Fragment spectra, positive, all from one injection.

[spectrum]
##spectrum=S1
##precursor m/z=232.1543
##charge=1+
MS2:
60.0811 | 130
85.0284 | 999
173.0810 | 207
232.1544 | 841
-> C11H22NO4, seen as [M]+: CAR 4:0. Compound class: acylcarnitine. Eluted at 3.6 min.
Annotated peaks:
m/z 60.0811 C3H10N+ loss of C8H12O4
m/z 85.0284 C4H5O2+ loss of C7H17NO2
m/z 173.0810 C8H13O4+ loss of C3H9N
m/z 232.1544 C11H22NO4+ (precursor)

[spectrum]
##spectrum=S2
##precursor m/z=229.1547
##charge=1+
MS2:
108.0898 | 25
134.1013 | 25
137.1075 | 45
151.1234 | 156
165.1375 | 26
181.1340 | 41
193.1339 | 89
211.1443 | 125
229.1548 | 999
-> C11H21N2O3+; most likely C11H20N2O3 as [M+H]+. No structure assigned. Eluted at 1.7 min.
Annotated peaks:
m/z 137.1075 C8H13N2+ loss of C3H8O3
m/z 151.1234 C9H15N2+ loss of C2H6O3
m/z 181.1340 C10H17N2O+ loss of CH4O2
m/z 193.1339 C11H17N2O+ loss of 2 H2O
m/z 211.1443 C11H19N2O2+ loss of H2O
m/z 229.1548 C11H21N2O3+ (precursor)

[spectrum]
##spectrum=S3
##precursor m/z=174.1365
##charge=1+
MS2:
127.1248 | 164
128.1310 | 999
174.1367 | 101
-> Unassigned. Eluted at 2.4 min.

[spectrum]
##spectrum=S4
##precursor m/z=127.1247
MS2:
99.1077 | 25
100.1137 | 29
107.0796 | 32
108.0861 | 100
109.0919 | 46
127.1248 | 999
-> Not annotated. Eluted at 2.4 min.

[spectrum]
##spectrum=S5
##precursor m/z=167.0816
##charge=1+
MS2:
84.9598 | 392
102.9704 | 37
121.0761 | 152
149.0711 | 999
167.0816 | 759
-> C8H11N2O2+; most likely C8H10N2O2 as [M+H]+. No structure assigned. Eluted at 1.6 min.
Annotated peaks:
m/z 121.0761 C7H9N2+ loss of CH2O2
m/z 149.0711 C8H9N2O+ loss of H2O
m/z 167.0816 C8H11N2O2+ (precursor)

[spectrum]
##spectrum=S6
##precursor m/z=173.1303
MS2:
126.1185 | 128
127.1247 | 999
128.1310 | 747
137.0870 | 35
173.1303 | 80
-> No confident match or formula. Eluted at 2.4 min.

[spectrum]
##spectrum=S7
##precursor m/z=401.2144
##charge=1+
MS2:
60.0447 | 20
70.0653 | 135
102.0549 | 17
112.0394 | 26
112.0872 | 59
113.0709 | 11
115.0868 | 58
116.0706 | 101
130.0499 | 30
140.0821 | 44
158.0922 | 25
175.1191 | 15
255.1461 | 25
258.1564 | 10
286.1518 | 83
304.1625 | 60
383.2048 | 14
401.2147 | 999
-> C16H29N6O6+; most likely C16H28N6O6 as [M+H]+. No structure assigned. Class: Polypeptides. Eluted at 1.7 min.
Annotated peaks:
m/z 60.0447 C2H6NO+
m/z 70.0653 C4H8N+
m/z 102.0549 C4H8NO2+
m/z 112.0394 C5H6NO2+
m/z 112.0872 C5H10N3+
m/z 113.0709 C5H9N2O+
m/z 115.0868 C5H11N2O+
m/z 116.0706 C5H10NO2+
m/z 130.0499 C5H8NO3+
m/z 140.0821 C6H10N3O+
m/z 158.0922 C6H12N3O2+
m/z 175.1191 C6H15N4O2+
m/z 255.1461 C11H19N4O3+ loss of C5H10N2O3
m/z 258.1564 C10H20N5O3+ loss of C6H9NO3
m/z 286.1518 C11H20N5O4+ loss of C5H9NO2
m/z 304.1625 C11H22N5O5+ loss of C5H7NO
m/z 383.2048 C16H27N6O5+ loss of H2O
m/z 401.2147 C16H29N6O6+ (precursor)

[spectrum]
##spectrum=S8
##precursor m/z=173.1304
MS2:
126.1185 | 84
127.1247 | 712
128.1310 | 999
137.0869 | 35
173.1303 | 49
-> No annotation. Eluted at 2.3 min.

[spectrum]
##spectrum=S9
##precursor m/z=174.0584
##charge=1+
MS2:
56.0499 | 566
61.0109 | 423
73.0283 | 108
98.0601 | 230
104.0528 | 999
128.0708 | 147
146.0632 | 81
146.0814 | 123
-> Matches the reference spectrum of N-acetyl-dl-methionine. Formula C7H13NO3S, ion [M+H-H2O]+, structure CSCCC(N=C(C)O)C(=O)O. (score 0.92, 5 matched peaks). Eluted at 4.4 min.
Annotated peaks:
m/z 56.0499 C3H6N+ loss of C4H6O2S
m/z 61.0109 C2H5S+ loss of C5H7NO2
m/z 98.0601 C5H8NO+ loss of C2H4OS
m/z 104.0528 C4H10NS+ loss of C3H2O2
m/z 146.0632 C6H12NOS+ loss of CO

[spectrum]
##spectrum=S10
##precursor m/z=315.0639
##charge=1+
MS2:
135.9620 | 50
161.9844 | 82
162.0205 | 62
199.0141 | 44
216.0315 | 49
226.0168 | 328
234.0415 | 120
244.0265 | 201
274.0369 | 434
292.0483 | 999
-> No confident match or formula. Eluted at 2.8 min.

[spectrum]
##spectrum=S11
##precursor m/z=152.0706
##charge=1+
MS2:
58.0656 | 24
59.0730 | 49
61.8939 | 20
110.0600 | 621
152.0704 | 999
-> C8H10NO2+; most likely C8H9NO2 as [M+H]+. No structure assigned. Eluted at 3.1 min.
Annotated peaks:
m/z 110.0600 C6H8NO+ loss of C2H2O
m/z 152.0704 C8H10NO2+ (precursor)
Ranked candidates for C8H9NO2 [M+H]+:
Acetaminophen, CC(=O)Nc1ccc(O)cc1: 0.11
something else: 0.89

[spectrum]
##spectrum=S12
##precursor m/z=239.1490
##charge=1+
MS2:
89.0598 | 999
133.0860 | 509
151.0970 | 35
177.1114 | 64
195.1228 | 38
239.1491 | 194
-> Ion formula C10H23O6+; adduct and structure open. Class: Organooxygen compounds. Eluted at 4.0 min.
Annotated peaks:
m/z 89.0598 C4H9O2+ loss of C6H14O4
m/z 133.0860 C6H13O3+ loss of C4H10O3
m/z 177.1114 C8H17O4+ loss of C2H6O2
m/z 239.1491 C10H23O6+ (precursor)

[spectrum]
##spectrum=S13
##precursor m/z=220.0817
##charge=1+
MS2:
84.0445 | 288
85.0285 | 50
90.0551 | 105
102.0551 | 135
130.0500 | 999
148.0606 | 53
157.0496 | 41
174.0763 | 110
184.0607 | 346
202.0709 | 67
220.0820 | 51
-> C8H14NO6+; most likely C8H13NO6 as [M+H]+. No structure assigned. Class: Carboxylic acids and derivatives. Eluted at 1.6 min.
Annotated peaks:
m/z 84.0445 C4H6NO+ loss of C4H8O5
m/z 85.0285 C4H5O2+ loss of C4H9NO4
m/z 90.0551 C3H8NO2+ loss of C5H6O4
m/z 102.0551 C4H8NO2+ loss of C4H6O4
m/z 130.0500 C5H8NO3+ loss of C3H6O3
m/z 148.0606 C5H10NO4+ loss of C3H4O2
m/z 157.0496 C7H9O4+ loss of CH5NO2
m/z 174.0763 C7H12NO4+ loss of CH2O2
m/z 184.0607 C8H10NO4+ loss of 2 H2O
m/z 202.0709 C8H12NO5+ loss of H2O
m/z 220.0820 C8H14NO6+ (precursor)
Ranked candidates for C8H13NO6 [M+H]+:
N-lactoylglutamic acid, CC(O)C(=O)NC(CCC(=O)O)C(=O)O: 0.49
something else: 0.51

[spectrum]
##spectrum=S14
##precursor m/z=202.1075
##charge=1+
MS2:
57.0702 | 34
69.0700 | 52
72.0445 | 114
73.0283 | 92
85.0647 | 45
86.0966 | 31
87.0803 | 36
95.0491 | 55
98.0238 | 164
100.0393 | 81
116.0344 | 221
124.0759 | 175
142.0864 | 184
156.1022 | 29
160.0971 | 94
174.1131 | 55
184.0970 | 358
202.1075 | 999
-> Ion formula C9H16NO4+; adduct and structure open. Eluted at 2.8 min.
Annotated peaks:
m/z 57.0702 C4H9+ loss of C5H7NO4
m/z 69.0700 C5H9+ loss of C4H7NO4
m/z 72.0445 C3H6NO+ loss of C6H10O3
m/z 73.0283 C3H5O2+ loss of C6H11NO2
m/z 85.0647 C5H9O+ loss of C4H7NO3
m/z 86.0966 C5H12N+ loss of C4H4O4
m/z 87.0803 C5H11O+ loss of C4H5NO3
m/z 95.0491 C6H7O+ loss of C3H9NO3
m/z 98.0238 C4H4NO2+ loss of C5H12O2
m/z 100.0393 C4H6NO2+ loss of C5H10O2
m/z 116.0344 C4H6NO3+ loss of C5H10O
m/z 124.0759 C7H10NO+ loss of C2H6O3
m/z 142.0864 C7H12NO2+ loss of C2H4O2
m/z 156.1022 C8H14NO2+ loss of CH2O2
m/z 160.0971 C7H14NO3+ loss of C2H2O
m/z 174.1131 C8H16NO3+ loss of CO
m/z 184.0970 C9H14NO3+ loss of H2O
m/z 202.1075 C9H16NO4+ (precursor)

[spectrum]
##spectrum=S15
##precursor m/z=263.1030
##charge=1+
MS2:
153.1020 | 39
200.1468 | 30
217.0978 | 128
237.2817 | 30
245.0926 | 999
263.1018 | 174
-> Best formula C13H14N2O4 as [M+H]+; not identified further. Eluted at 1.9 min.
Annotated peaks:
m/z 217.0978 C12H13N2O2+ loss of CH2O2
m/z 245.0926 C13H13N2O3+ loss of H2O
m/z 263.1018 C13H15N2O4+ (precursor)

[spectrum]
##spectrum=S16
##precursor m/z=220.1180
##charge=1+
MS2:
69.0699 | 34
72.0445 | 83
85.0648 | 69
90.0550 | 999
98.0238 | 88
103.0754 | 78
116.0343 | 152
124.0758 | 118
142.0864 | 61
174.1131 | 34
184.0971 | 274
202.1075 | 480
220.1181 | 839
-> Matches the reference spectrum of pantothenic acid. Formula C9H17NO5, ion [M+H]+, structure CC(C)(CO)C(O)C(=O)NCCC(=O)O. Eluted at 2.9 min.
Annotated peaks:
m/z 69.0699 C5H9+ loss of C4H9NO5
m/z 72.0445 C3H6NO+ loss of C6H12O4
m/z 85.0648 C5H9O+ loss of C4H9NO4
m/z 90.0550 C3H8NO2+ loss of C6H10O3
m/z 98.0238 C4H4NO2+ loss of C5H14O3
m/z 103.0754 C5H11O2+ (*C(O)C(C)(C)CO)
m/z 116.0343 C4H6NO3+ (*C(=O)NCCC(=O)O)
m/z 124.0758 C7H10NO+ loss of C2H8O4
m/z 142.0864 C7H12NO2+ loss of C2H6O3
m/z 174.1131 C8H16NO3+ loss of CH2O2
m/z 184.0971 C9H14NO3+ loss of 2 H2O
m/z 202.1075 C9H16NO4+ loss of H2O
m/z 220.1181 C9H18NO5+ (precursor)

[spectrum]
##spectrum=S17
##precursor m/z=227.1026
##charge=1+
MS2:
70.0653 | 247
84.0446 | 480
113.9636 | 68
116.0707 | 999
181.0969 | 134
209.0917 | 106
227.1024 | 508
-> PyroGlu-Pro, C10H14N2O4, [M+H]+, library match (level 2). SMILES C1CCN(C(=O)C2CCC(=O)N2)C1C(=O)O. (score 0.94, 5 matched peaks). Eluted at 2.6 min.
Annotated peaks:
m/z 70.0653 C4H8N+ pyrrolinium (proline/pyrrolidine immonium)
m/z 84.0446 C4H6NO+ (*C1CCC(=O)N1)
m/z 116.0707 C5H10NO2+ loss of C5H5NO2
m/z 181.0969 C9H13N2O2+ loss of CH2O2
m/z 209.0917 C10H13N2O3+ loss of H2O
m/z 227.1024 C10H15N2O4+ (precursor)

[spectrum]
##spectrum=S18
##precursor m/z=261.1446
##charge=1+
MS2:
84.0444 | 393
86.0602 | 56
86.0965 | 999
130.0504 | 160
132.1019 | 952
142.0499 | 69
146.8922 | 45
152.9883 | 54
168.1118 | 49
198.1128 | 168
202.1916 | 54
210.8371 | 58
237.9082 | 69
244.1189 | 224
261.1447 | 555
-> Putatively gamma-Glutamylleucine (C11H20N2O5, [M+H]+): CC(C)CC(NC(=O)CCC(N)C(=O)O)C(=O)O Isomers are not excluded. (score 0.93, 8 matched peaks). Eluted at 4.5 min.
Annotated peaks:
m/z 84.0444 C4H6NO+ loss of C7H15NO4
m/z 86.0602 C4H8NO+ loss of C7H13NO4
m/z 86.0965 C5H12N+ loss of C6H9NO5
m/z 130.0504 C5H8NO3+ loss of C6H13NO2
m/z 132.1019 C6H14NO2+ loss of C5H7NO3
m/z 142.0499 C6H8NO3+ loss of C5H13NO2
m/z 198.1128 C10H16NO3+ loss of CH5NO2
m/z 244.1189 C11H18NO5+ loss of NH3
m/z 261.1447 C11H21N2O5+ (precursor)

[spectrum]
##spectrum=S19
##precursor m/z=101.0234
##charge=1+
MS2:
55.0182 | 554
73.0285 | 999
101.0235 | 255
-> Ion formula C4H5O3+; adduct and structure open. Eluted at 1.6 min.
Annotated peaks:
m/z 55.0182 C3H3O+ loss of CH2O2
m/z 73.0285 C3H5O2+ loss of CO
m/z 101.0235 C4H5O3+ (precursor)

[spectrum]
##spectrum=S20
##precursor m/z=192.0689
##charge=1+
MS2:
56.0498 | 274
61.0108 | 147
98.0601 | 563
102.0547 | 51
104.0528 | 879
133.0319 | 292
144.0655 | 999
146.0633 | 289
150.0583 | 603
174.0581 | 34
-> Putatively N-acetyl-dl-methionine (C7H13NO3S, [M+H]+): CSCCC(N=C(C)O)C(=O)O Ambiguous: CCCC(=O)NC(CS)C(=O)O fits too. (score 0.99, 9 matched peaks). Eluted at 4.4 min.
Annotated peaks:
m/z 56.0498 C3H6N+ loss of C4H8O3S
m/z 61.0108 C2H5S+ loss of C5H9NO3
m/z 98.0601 C5H8NO+ loss of C2H6O2S
m/z 102.0547 C4H8NO2+ loss of C3H6OS
m/z 104.0528 C4H10NS+ loss of C3H4O3
m/z 133.0319 C5H9O2S+ loss of C2H5NO
m/z 144.0655 C6H10NO3+ loss of CH4S
m/z 146.0633 C6H12NOS+ loss of CH2O2
m/z 150.0583 C5H12NO2S+ loss of C2H2O

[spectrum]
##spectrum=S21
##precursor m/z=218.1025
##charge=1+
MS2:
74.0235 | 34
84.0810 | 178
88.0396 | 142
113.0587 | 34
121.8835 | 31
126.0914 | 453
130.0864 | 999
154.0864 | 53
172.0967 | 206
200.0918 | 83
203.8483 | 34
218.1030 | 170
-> C9H16NO5+; most likely C9H15NO5 as [M+H]+. No structure assigned. Class: Carboxylic acids and derivatives. Eluted at 1.7 min.
Annotated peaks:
m/z 84.0810 C5H10N+ loss of C4H6O5
m/z 88.0396 C3H6NO2+ loss of C6H10O3
m/z 126.0914 C7H12NO+ loss of C2H4O4
m/z 130.0864 C6H12NO2+ loss of C3H4O3
m/z 154.0864 C8H12NO2+ loss of CH2O2 + H2O
m/z 172.0967 C8H14NO3+ loss of CH2O2
m/z 200.0918 C9H14NO4+ loss of H2O
m/z 218.1030 C9H16NO5+ (precursor)

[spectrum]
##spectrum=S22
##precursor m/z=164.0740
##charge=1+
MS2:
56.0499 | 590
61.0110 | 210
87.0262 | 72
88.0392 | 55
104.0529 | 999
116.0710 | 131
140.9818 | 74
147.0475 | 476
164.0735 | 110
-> Putatively Methionine methyl ester (C6H13NO2S, [M+H]+): COC(=O)C(N)CCSC Regioisomers cannot be ruled out by MS2. Class: Organic acids and derivatives > Carboxylic acids and derivatives. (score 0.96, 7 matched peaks). Eluted at 2.3 min.
Annotated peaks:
m/z 56.0499 C3H6N+ loss of C3H8O2S
m/z 61.0110 C2H5S+ loss of C4H9NO2
m/z 87.0262 C4H7S+ loss of C2H7NO2
m/z 88.0392 C3H6NO2+ loss of C3H8S
m/z 104.0529 C4H10NS+ loss of C2H4O2
m/z 116.0710 C5H10NO2+ loss of CH4S
m/z 147.0475 C6H11O2S+ loss of NH3
m/z 164.0735 C6H14NO2S+ (precursor)

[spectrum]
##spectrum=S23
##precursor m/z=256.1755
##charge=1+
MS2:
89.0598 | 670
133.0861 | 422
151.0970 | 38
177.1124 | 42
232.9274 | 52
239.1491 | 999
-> C10H22O6, seen as [M+NH4]+; assigned to pentaethylene glycol, OCCOCCOCCOCCOCCO. Class: Organooxygen compounds. Eluted at 4.0 min.
Annotated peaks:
m/z 89.0598 C4H9O2+ (*CCOCCO)
m/z 133.0861 C6H13O3+ (*CCOCCOCCO)
m/z 177.1124 C8H17O4+ (*CCOCCOCCOCCO)
m/z 239.1491 C10H23O6+ loss of NH3
Ranked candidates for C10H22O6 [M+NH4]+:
pentaethylene glycol, OCCOCCOCCOCCOCCO: 0.91
something else: 0.09

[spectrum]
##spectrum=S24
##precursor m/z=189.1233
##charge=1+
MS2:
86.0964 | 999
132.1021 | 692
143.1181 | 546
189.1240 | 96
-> C8H17N2O3+; most likely C8H16N2O3 as [M+H]+. No structure assigned. Class: Carboxylic acids and derivatives. Eluted at 3.3 min.
Annotated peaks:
m/z 86.0964 C5H12N+ loss of C3H5NO3
m/z 132.1021 C6H14NO2+ loss of C2H3NO
m/z 143.1181 C7H15N2O+ loss of CH2O2
m/z 189.1240 C8H17N2O3+ (precursor)
Ranked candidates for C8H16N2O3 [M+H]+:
Gly-Ile, CCC(C)C(NC(=O)CN)C(=O)O: 0.16
Gly-Leu, CC(C)CC(NC(=O)CN)C(=O)O: 0.12
something else: 0.72

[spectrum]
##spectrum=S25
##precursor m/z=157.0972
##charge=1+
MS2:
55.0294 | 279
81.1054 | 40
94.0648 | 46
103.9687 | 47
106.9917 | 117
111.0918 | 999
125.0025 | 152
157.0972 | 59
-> C7H13N2O2+; most likely C7H12N2O2 as [M+H]+. No structure assigned. Class: Carboxylic acids and derivatives. Eluted at 1.8 min.
Annotated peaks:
m/z 55.0294 C2H3N2+ loss of C5H10O2
m/z 94.0648 C6H8N+ loss of CH5NO2
m/z 111.0918 C6H11N2+ loss of CH2O2
m/z 157.0972 C7H13N2O2+ (precursor)
Ranked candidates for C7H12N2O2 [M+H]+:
2-(cyanoamino)-4-methylpentanoic acid, CC(C)CC(NC#N)C(=O)O: 0.42
2-(cyanoamino)-3-methylpentanoic acid, CCC(C)C(NC#N)C(=O)O: 0.04
something else: 0.54

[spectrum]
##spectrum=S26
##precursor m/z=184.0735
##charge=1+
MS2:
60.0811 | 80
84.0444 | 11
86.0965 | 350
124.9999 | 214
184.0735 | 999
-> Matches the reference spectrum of Phosphocholine. Formula C5H15NO4P, ion [M]+, structure C[N+](C)(C)CCOP(=O)(O)O. Compound class: Organic nitrogen compounds / Organonitrogen compounds. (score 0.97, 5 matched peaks). Eluted at 1.6 min.
Annotated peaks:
m/z 60.0811 C3H10N+ protonated trimethylamine
m/z 86.0965 C5H12N+ loss of H3PO4
m/z 124.9999 C2H6O4P+ loss of C3H9N
m/z 184.0735 C5H15NO4P+ (precursor)

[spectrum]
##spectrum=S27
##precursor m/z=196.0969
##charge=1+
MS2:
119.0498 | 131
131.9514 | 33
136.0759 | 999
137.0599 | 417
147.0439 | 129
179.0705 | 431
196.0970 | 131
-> [M+H]+ of Tyrosine methyl ester (C10H13NO3); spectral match. COC(=O)C(N)Cc1ccc(O)cc1. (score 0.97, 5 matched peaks). Eluted at 2.9 min.
Annotated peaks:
m/z 119.0498 C8H7O+ loss of C2H7NO2
m/z 136.0759 C8H10NO+ tyrosine immonium
m/z 137.0599 C8H9O2+ loss of C2H5NO
m/z 147.0439 C9H7O2+ loss of CH7NO
m/z 179.0705 C10H11O3+ loss of NH3
m/z 196.0970 C10H14NO3+ (precursor)

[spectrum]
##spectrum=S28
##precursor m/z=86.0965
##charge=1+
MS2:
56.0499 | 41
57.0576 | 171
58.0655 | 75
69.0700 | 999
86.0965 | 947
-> Ion formula C5H12N+; adduct and structure open. Possibly formed in the source. Eluted at 1.6 min.
Annotated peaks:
m/z 56.0499 C3H6N+ loss of C2H6
m/z 58.0655 C3H8N+ loss of C2H4
m/z 69.0700 C5H9+ loss of NH3
m/z 86.0965 C5H12N+ (precursor)

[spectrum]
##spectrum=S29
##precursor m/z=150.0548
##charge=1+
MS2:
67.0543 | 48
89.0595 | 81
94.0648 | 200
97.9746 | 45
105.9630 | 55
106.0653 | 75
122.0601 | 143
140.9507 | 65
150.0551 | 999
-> Ion formula C8H8NO2+; adduct and structure open. Eluted at 1.7 min.
Annotated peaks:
m/z 67.0543 C5H7+ loss of C3HNO2
m/z 94.0648 C6H8N+ loss of C2O2
m/z 106.0653 C7H8N+ loss of CO2
m/z 122.0601 C7H8NO+ loss of CO
m/z 150.0551 C8H8NO2+ (precursor)

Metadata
Instrument: Q Exactive HF
Preparation in this study: Untargeted LC-MS on Q Exactive HF with data-dependent acquisition, reversed-phase and HILIC, positive mode.
This injection: method: reversed-phase LC, positive mode, DDA; run type: pooled QC
Study: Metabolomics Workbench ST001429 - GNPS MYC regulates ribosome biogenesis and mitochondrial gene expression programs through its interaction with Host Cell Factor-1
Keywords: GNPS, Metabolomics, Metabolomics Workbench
